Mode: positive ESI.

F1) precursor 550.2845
315.1429:54[C15H23O7+] 287.1481:18[C14H23O6+] 227.0912:100[C11H15O5+] 209.1169:83[C12H17O3+] 199.0961:61[C10H15O4+] 181.0856:19[C10H13O3+] 173.0958:23[C12H13O+] 135.0802:59[C9H11O+] 133.0857:18[C6H13O3+] 113.0595:89[C6H9O2+]
Likely formula C25H40O12 ([M+NH4]+, ion C25H44NO12+). (p = 0.92). RT 4.1 min.

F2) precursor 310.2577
293.2315:58[C15H33O5+ loss of NH3] 217.1796:12[C12H25O3+ loss of C3H11NO2] 173.1534:23 161.1171:12[C8H17O3+ loss of C7H19NO2] 159.1378:100[C9H19O2+ loss of C6H17NO3] 115.1116:51[C7H15O+ loss of C8H21NO4] 103.0752:84[C5H11O2+] 101.0960:42[C6H13O+] 87.0804:27[C5H11O+] 83.0856:9[C6H11+]
Likely formula C15H32O5 ([M+NH4]+, ion C15H36NO5+). (p = 0.97). RT 3.8 min.
Chance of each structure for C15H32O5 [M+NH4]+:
- CCCCOCCCOCCCOCCOCCCO (in silico), p=0.07
- CCCCOCCCOCCCOCCOCCOC (in silico), p=0.04
- not listed, p=0.89

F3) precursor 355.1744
181.0856:53[C10H13O3+ loss of C8H14O4] 153.0908:16[C9H13O2+] 137.0595:4 113.0595:100[C6H9O2+]
Ion formula probably C18H27O7+. (p = 0.82). RT 3.8 min.

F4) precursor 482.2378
482.2379:4[precursor] 454.2064:7[C22H32NO9+ loss of C2H4] 436.1960:100[C22H30NO8+ loss of C2H6O] 190.0859:8[C11H12NO2+] 178.0860:29[C10H12NO2+] 150.0547:5[C8H8NO2+] 132.0442:6[C8H6NO+] 120.0442:3 113.0595:45[C6H9O2+] 105.0333:4
The ion is C24H36NO9+. Class: Benzene and substituted derivatives. (p = 0.96). RT 4.4 min.

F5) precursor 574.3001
539.2628:3 277.1425:12[C16H21O4+] 209.1168:15[C12H17O3+] 191.1062:3 187.0961:5[C9H15O4+] 173.0958:26[C12H13O+] 143.0700:59[C7H11O3+] 135.0801:12[C9H11O+] 127.0750:3 113.0594:100[C6H9O2+]
Likely formula C31H40O9 ([M+NH4]+, ion C31H44NO9+). Class: Benzene and substituted derivatives. (p = 1.00). RT 4.8 min.
Chance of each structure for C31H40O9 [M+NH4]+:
- C=C(C)C(=O)OCC(O)COc1ccc(C(C)(C)c2ccc(OCC(O)COC(=O)CCCC(C)=O)cc2)cc1 (in silico), p=0.08
- C=C(C)C(=O)OCC(O)COc1ccc(C(C)(C)c2ccc(OCC(O)COC(=O)CCCCC=O)cc2)cc1, p=0.06
- not listed, p=0.86

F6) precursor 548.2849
277.1428:6[C16H21O4+] 209.1169:8[C12H17O3+] 191.1063:3 173.0959:10[C12H13O+] 161.0809:5[C7H13O4+] 143.0701:28[C7H11O3+] 135.0802:8[C9H11O+] 113.0595:100[C6H9O2+]
Likely formula C29H38O9 ([M+NH4]+, ion C29H42NO9+). Class: Benzene and substituted derivatives. (p = 0.96). RT 4.5 min.
Chance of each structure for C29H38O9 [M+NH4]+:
- C=C(C)C(=O)OCC(O)COc1ccc(C(C)(C)c2ccc(OCC(O)COC(=O)C(C)CO)cc2)cc1 (in silico), p=0.19
- not listed, p=0.81

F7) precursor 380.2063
189.0907:40[C12H13O2+ loss of C8H17NO4] 145.0645:100[C10H9O+] 117.0696:40[C9H9+] 115.0540:4 113.0595:40[C6H9O2+]
The ion is C20H30NO6+. (p = 0.97). RT 4.8 min.

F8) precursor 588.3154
277.1425:13[C16H21O4+] 209.1168:12[C12H17O3+] 191.1061:5[C12H15O2+] 179.0699:4[C10H11O3+] 173.0957:23[C12H13O+] 143.0700:59[C7H11O3+] 135.0801:9[C9H11O+] 127.0750:100[C7H11O2+] 113.0594:27[C6H9O2+] 99.0802:40[C6H11O+]
Likely formula C32H42O9 ([M+NH4]+, ion C32H46NO9+). Class: Benzene and substituted derivatives. (p = 0.99). RT 5.0 min.

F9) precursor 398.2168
352.1752:43[C18H26NO6+ loss of C2H6O] 248.1277:33[C14H18NO3+ loss of C6H14O4] 246.1121:7 202.0860:100[C12H12NO2+ loss of C8H20O5] 178.0860:10[C10H12NO2+] 164.0704:7[C9H10NO2+] 133.0857:13[C6H13O3+] 127.0752:80[C7H11O2+] 89.0596:21[C4H9O2+] 83.0492:7[C5H7O+]
Likely formula C20H31NO7 ([M+H]+, ion C20H32NO7+). (p = 0.97). RT 3.8 min.

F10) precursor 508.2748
385.1847:4 317.1586:4[C15H25O7+ loss of C8H17NO4] 273.1324:5[C13H21O6+] 185.0804:22[C9H13O4+] 167.0700:17[C9H11O3+] 135.0801:3 133.0856:4 129.0543:3 113.0594:100[C6H9O2+] 89.0596:4
Likely formula C23H38O11 ([M+NH4]+, ion C23H42NO11+). (p = 0.85). RT 3.7 min.

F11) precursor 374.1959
356.1852:11[C21H26NO4+ loss of H2O] 346.2010:75[C20H28NO4+ loss of CO] 328.1898:17[C20H26NO3+ loss of CH2O2] 300.1587:27[C18H22NO3+ loss of C3H6O2] 178.0860:100[C10H12NO2+ loss of C11H16O3] 166.0861:52[C9H12NO2+] 138.0547:18[C7H8NO2+] 135.1166:47[C10H15+] 113.0595:12[C6H9O2+] 107.0854:12[C8H11+]
Likely formula C21H27NO5 ([M+H]+, ion C21H28NO5+). (p = 0.83). RT 4.3 min.

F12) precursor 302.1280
302.1278:44[precursor] 259.0984:4 183.0801:100[C13H11O+ loss of C6H5N3] 168.0566:6 165.0696:2 155.0852:34[C12H11+ loss of C7H5N3O] 153.0696:4[C12H9+ loss of C7H7N3O] 123.1165:6 120.0555:12[C6H6N3+ loss of C13H10O] 83.0491:2
The ion is C19H16N3O+. (p = 0.95). RT 4.5 min.

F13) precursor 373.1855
199.0961:19[C10H15O4+ loss of C8H14O4] 181.0856:18[C10H13O3+ loss of C8H16O5] 153.0907:6[C9H13O2+] 127.0751:4 113.0595:100[C6H9O2+] 109.0646:3 81.0699:4
Ion formula probably C18H29O8+. (p = 0.80). RT 3.8 min.

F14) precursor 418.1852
418.1850:45[precursor] 372.1805:68[C21H26NO5+ loss of CH2O2] 372.1419:22 354.1698:7[C21H24NO4+ loss of CH2O2 + H2O] 344.1852:16[C20H26NO4+ loss of C2H2O3] 326.1378:9[C19H20NO4+ loss of C3H8O3] 302.1742:100[C18H24NO3+ loss of C4H4O4] 298.1429:6[C18H20NO3+ loss of C4H8O4] 178.0859:4[C10H12NO2+] 109.0646:5[C7H9O+]
Likely formula C22H27NO7 ([M+H]+, ion C22H28NO7+). (p = 0.92). RT 3.9 min.

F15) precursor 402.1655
402.1640:2[precursor] 296.1021:22[C16H14N3O3+ loss of C4H10O3] 270.0867:100[C14H12N3O3+ loss of C6H12O3] 217.1061:3 211.1326:3 133.0857:5[C6H13O3+] 131.0701:2 113.0595:12[C6H9O2+] 89.0596:8[C4H9O2+]
Best formula C20H23N3O6 as [M+H]+; not identified further. RT 4.4 min.

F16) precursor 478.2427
478.2417:4[precursor] 450.2118:57[C23H32NO8+ loss of C2H4] 432.2013:16[C23H30NO7+ loss of C2H6O] 260.1277:10[C15H18NO3+] 232.0966:2 192.1017:4[C11H14NO2+] 127.0752:8[C7H11O2+] 113.0596:100[C6H9O2+]
The ion is C25H36NO8+. (p = 0.91). RT 5.2 min.

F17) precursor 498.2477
313.1423:8[C19H21O4+ loss of C9H15NO3] 209.1168:57[C12H17O3+] 191.1062:5[C12H15O2+] 179.0699:100[C10H11O3+] 173.0958:13[C12H13O+] 161.0958:3 135.0801:42[C9H11O+] 123.0438:8[C7H7O2+] 105.0333:88[C7H5O+] 95.0489:3
The ion is C28H36NO7+. Class: Benzene and substituted derivatives. (p = 0.99). RT 4.4 min.

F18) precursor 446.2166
277.1429:3 193.0856:100[C11H13O3+] 173.0959:12[C12H13O+] 161.0959:4 147.0802:3 143.0701:57[C7H11O3+] 135.0802:7[C9H11O+] 119.0490:2 113.0595:3 87.0440:4
Likely formula C24H28O7 ([M+NH4]+, ion C24H32NO7+). Class: Benzene and substituted derivatives. (p = 0.95). RT 4.4 min.
Chance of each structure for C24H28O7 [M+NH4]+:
- C=C(C)C(=O)OCC(O)COc1ccc(C(C)(C)c2ccc(OCC(=O)O)cc2)cc1 (in silico), p=0.14
- not listed, p=0.86

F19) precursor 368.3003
351.2739:49[C18H39O6+ loss of NH3] 217.1797:16 173.1534:64[C10H21O2+ loss of C8H21NO4] 161.1170:22[C8H17O3+] 159.1378:100[C9H19O2+] 117.0909:18[C6H13O2+] 115.1116:74[C7H15O+] 103.0752:99[C5H11O2+] 101.0960:21[C6H13O+] 87.0804:18[C5H11O+]
Likely formula C18H38O6 ([M+NH4]+, ion C18H42NO6+). Class: Organooxygen compounds. (p = 0.90). RT 4.2 min.

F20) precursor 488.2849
453.2475:46[C24H37O8+ loss of H2O + NH3] 235.1324:16[C14H19O3+] 225.1481:14[C13H21O3+] 207.1376:4[C13H19O2+] 151.1114:23[C10H15O+] 129.0543:3 123.1165:37[C9H15+] 113.0594:100[C6H9O2+] 109.1010:8[C8H13+] 81.0698:4[C6H9+]
Likely formula C24H38O9 ([M+NH4]+, ion C24H42NO9+). (p = 0.84). RT 4.7 min.

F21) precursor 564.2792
311.1476:4 277.1424:10[C16H21O4+] 209.1167:12[C12H17O3+] 191.1061:7[C12H15O2+] 177.0753:14[C7H13O5+] 173.0957:45[C12H13O+] 143.0699:100[C7H11O3+] 135.0800:14[C9H11O+] 103.0387:4 87.0439:4[C4H7O2+]
Likely formula C29H38O10 ([M+NH4]+, ion C29H42NO10+). Class: Benzene and substituted derivatives. (p = 0.99). RT 4.1 min.

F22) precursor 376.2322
219.1225:2 191.1064:2 185.1170:27[C10H17O3+ loss of C8H17NO4] 141.0908:28[C8H13O2+] 135.0802:2 115.0752:2 113.0959:32[C7H13O+] 113.0596:100[C6H9O2+] 99.0440:4[C5H7O2+] 95.0854:7[C7H11+]
The ion is C18H34NO7+. Class: Carboxylic acids and derivatives. (p = 0.99). RT 4.1 min.

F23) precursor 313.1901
313.1900:44[precursor] 145.0758:100[C9H9N2+ loss of C10H16O2] 135.1165:2 133.0758:30[C8H9N2+ loss of C11H16O2] 121.1010:16[C9H13+ loss of C10H12N2O2]
The ion is C19H25N2O2+. (p = 0.98). RT 4.8 min.

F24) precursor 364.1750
364.1750:80[precursor] 318.1328:39[C17H20NO5+ loss of C2H6O] 185.0804:18[C9H13O4+ loss of C10H13NO2] 167.0700:100[C9H11O3+ loss of C10H15NO3] 139.0751:26[C8H11O2+] 111.0802:5[C7H11O+] 109.0646:9[C7H9O+] 95.0853:4[C7H11+] 93.0697:3 81.0699:3
The ion is C19H26NO6+. (p = 1.00). RT 4.0 min.

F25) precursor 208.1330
208.1329:100[precursor] 193.1094:4[C11H15NO2+•] 180.1016:29[C10H14NO2+ loss of C2H4] 179.0939:28[C10H13NO2+•] 152.0704:5 151.0626:8[C8H9NO2+•] 136.1119:4[C9H14N+ loss of C3H4O2] 134.0598:5[C8H8NO+ loss of C4H10O] 108.0806:11 107.0728:5[C7H9N+•]
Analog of m-Cumenyl methylcarbamate (CNC(=O)Oc1cccc(C(C)C)c1); mass difference +14.0157, +CH2. Formula C12H17NO2, [M+H]+. Most simply one more CH2 (methylated form or homolog), position undetermined. Treat the relationship as a lead only. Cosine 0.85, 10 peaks. RT 4.6 min.

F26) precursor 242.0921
242.0919:100[precursor] 224.0815:13[C13H10N3O+ loss of H2O] 212.0814:53[C12H10N3O+ loss of CH2O] 183.0675:2 167.0727:2 166.0648:2 156.0805:2 129.0696:2 120.0554:2[C6H6N3+ loss of C7H6O2] 111.0438:3[C6H7O2+ loss of C7H5N3]
Likely formula C13H11N3O2 ([M+H]+, ion C13H12N3O2+). Class: Azoles. (p = 0.99). RT 3.7 min.
Chance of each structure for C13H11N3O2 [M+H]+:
- 2-(benzotriazol-2-yl)-4-(hydroxymethyl)phenol, OCc1ccc(O)c(-n2nc3ccccc3n2)c1 (in silico), p=0.19
- 2-(benzotriazol-2-yl)-5-(hydroxymethyl)phenol, OCc1ccc(-n2nc3ccccc3n2)c(O)c1, p=0.03
- not listed, p=0.78

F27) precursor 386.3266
386.3260:100[precursor] 326.3047:81[C20H40NO2+ loss of C2H4O2] 195.1008:2 175.1116:8[C12H15O+] 151.0750:2 116.0704:77[C5H10NO2+] 113.0596:5[C6H9O2+] 102.0548:3
The ion is C22H44NO4+. (p = 1.00). RT 5.2 min.

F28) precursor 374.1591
339.1223:6[C20H19O5+ loss of H2O + NH3] 253.0854:36[C16H13O3+ loss of C4H11NO3] 241.0855:3 149.0595:5[C9H9O2+] 143.0701:98[C7H11O3+] 105.0333:100[C7H5O+] 87.0440:9[C4H7O2+]
The ion is C20H24NO6+. (p = 0.99). RT 4.7 min.

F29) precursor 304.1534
304.1534:100[precursor] 286.1429:5[C17H20NO3+ loss of H2O] 276.1223:8[C15H18NO4+ loss of C2H4] 258.1119:9[C15H16NO3+ loss of C2H6O] 246.1119:4[C14H16NO3+ loss of C3H6O] 232.1329:9[C14H18NO2+ loss of C3H4O2] 229.0799:6 178.0860:14[C10H12NO2+ loss of C7H10O2] 150.0547:4[C8H8NO2+ loss of C9H14O2] 113.0595:19[C6H9O2+ loss of C11H13NO2]
Likely formula C17H21NO4 ([M+H]+, ion C17H22NO4+). (p = 0.96). RT 3.9 min.

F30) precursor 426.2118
380.2068:4[C20H30NO6+ loss of CH2O2] 287.1483:36[C14H23O6+ loss of C7H9NO2] 243.1225:10[C12H19O5+ loss of C9H13NO3] 199.0963:64[C10H15O4+] 149.0597:100[C9H9O2+] 135.0802:6[C9H11O+] 133.0858:14[C6H13O3+] 113.0596:25[C6H9O2+] 105.0335:35[C7H5O+] 89.0597:14[C4H9O2+]
The ion is C21H32NO8+. Class: Benzene and substituted derivatives. (p = 0.97). RT 4.4 min.

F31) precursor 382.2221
191.1063:100[C12H15O2+ loss of C8H17NO4] 119.0853:6[C9H11+] 113.0595:62[C6H9O2+] 99.0439:2 91.0541:14[C7H7+]
Ion formula probably C20H32NO6+. (p = 0.72). RT 4.9 min.

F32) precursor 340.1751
149.0595:100[C9H9O2+ loss of C8H17NO4] 113.0595:49[C6H9O2+] 105.0333:11[C7H5O+]
The ion is C17H26NO6+. (p = 0.94). RT 4.4 min.

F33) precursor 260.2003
260.2004:100[precursor] 242.1902:1 178.1224:47[C11H16NO+ loss of C6H10] 160.1118:3[C11H14N+ loss of C6H12O] 147.0800:2 121.1010:29[C9H13+ loss of C8H13NO] 113.0596:2 111.0439:4 94.0650:2[C6H8N+ loss of C11H18O] 83.0855:4[C6H11+ loss of C11H15NO]
The ion is C17H26NO+. Class: Benzene and substituted derivatives. (p = 0.98). RT 4.8 min.

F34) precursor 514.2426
313.1426:12[C19H21O4+] 312.1125:4 311.1088:3 225.1119:7[C12H17O4+] 209.1170:48[C12H17O3+] 179.0701:100[C10H11O3+] 151.0753:7[C9H11O2+] 135.0802:31[C9H11O+] 123.0439:5[C7H7O2+] 105.0334:34[C7H5O+]
Precursor ion composition C28H36NO8+; no structure assigned. RT 3.8 min.

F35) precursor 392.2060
209.1168:37[C12H17O3+ loss of C9H13NO3] 207.1013:100[C12H15O3+ loss of C9H15NO3] 189.0907:26[C12H13O2+] 178.0859:7[C10H12NO2+] 161.0958:7[C11H13O+] 135.0801:42[C9H11O+] 129.0543:5[C6H9O3+] 119.0489:5[C8H7O+] 113.0958:4[C7H13O+] 113.0595:19[C6H9O2+]
Likely formula C21H26O6 ([M+NH4]+, ion C21H30NO6+). Class: Benzene and substituted derivatives. (p = 0.94). RT 3.6 min.

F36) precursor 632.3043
379.1746:14[C20H27O7+] 277.1426:13[C16H21O4+] 245.1015:37[C11H17O6+] 209.1169:11[C12H17O3+] 173.0958:38[C12H13O+] 143.0701:100[C7H11O3+] 135.0802:16[C9H11O+] 115.0752:13[C6H11O2+] 113.0595:26[C6H9O2+] 97.0646:54[C6H9O+]
Likely formula C33H42O11 ([M+NH4]+, ion C33H46NO11+). Class: Benzene and substituted derivatives. (p = 0.96). RT 4.5 min.

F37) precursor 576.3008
385.1849:11[C19H29O8+ loss of C8H17NO4] 341.1589:20[C17H25O7+] 313.1634:11[C16H25O6+] 253.1064:84[C13H17O5+] 225.1117:89[C12H17O4+] 207.1012:10[C12H15O3+] 179.1062:13[C11H15O2+] 163.0750:21[C10H11O2+] 135.0801:30[C9H11O+] 113.0594:100[C6H9O2+]
Likely formula C27H42O12 ([M+NH4]+, ion C27H46NO12+). Class: Carboxylic acids and derivatives. (p = 0.89). RT 4.4 min.

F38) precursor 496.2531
496.2534:16[precursor] 468.2220:24[C23H34NO9+ loss of C2H4] 450.2115:55[C23H32NO8+ loss of C2H6O] 204.1016:3 192.1015:47[C11H14NO2+] 186.0911:5[C12H12NO+] 164.0703:7[C9H10NO2+] 134.0598:6[C8H8NO+] 113.0595:100[C6H9O2+]
Ion formula probably C25H38NO9+. (p = 0.51). RT 4.7 min.

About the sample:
Organism: Homo sapiens
Instrument: Q Exactive
Method: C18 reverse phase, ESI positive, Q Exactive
Extract: methanol-water (1:1)
Material: tooth powder
Clinical group: no disease reported
Study: phase2 1000 teeth
Accession: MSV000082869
